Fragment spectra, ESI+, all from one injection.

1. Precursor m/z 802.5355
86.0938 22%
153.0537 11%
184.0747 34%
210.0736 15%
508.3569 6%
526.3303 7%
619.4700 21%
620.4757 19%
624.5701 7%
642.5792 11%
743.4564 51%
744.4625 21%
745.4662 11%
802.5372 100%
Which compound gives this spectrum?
Fragment formulas: 743.4564 C41H69NaO8P+, 210.0736 C8H13NNaO4+, 153.0537 C8H9O3+. Ion C44H78NNaO8P+, likely [M+Na]+ of C44H78NO8P; structure open. Likely class: Glycerophospholipids. Estimated probability 0.90. It comes off at 11.7 min.

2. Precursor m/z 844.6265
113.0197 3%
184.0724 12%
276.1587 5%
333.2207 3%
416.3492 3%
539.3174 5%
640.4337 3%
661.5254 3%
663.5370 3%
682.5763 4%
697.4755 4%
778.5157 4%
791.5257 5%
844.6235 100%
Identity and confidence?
Fragments: 682.5763 C44H76NO4+, 276.1587 C16H22NO3+. [M+H]+ of PC O-42:8, C50H86NO7P (rule-based lipid annotation). It comes off at 11.6 min.

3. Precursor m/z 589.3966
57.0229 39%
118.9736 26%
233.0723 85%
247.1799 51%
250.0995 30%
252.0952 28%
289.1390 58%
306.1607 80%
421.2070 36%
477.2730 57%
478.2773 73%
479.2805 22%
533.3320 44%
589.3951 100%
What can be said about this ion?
Peaks explained: 289.1390 C13H25N2OS2+, 247.1799 C15H23N2O+, 233.0723 C12H13N2OS+. Ion C33H57N4OS2+, likely [M+H]+ of C33H56N4OS2; structure open. Likely class: Thioethers. Estimated probability 0.91. It comes off at 11.8 min.
Structure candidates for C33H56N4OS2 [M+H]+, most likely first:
  38% CCCCCCCCSc1nc(Nc2cc(C(C)(C)C)c(O)c(C(C)(C)C)c2)nc(SCCCCCCCC)n1
  4% CCCCCCCCSc1nc(Nc2cc(C(C)(C)C)c(O)cc2C(C)(C)C)nc(SCCCCCCCC)n1
  3% CCCCCCCCSc1nc(Nc2ccc(C(C)(C)C)cc2O)nc(SCCCCCCC(C)C(C)(C)C)n1
  55% not listed

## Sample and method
Organism: Tunicata
MS platform: 6545 Q-TOF LC/MS
Preparation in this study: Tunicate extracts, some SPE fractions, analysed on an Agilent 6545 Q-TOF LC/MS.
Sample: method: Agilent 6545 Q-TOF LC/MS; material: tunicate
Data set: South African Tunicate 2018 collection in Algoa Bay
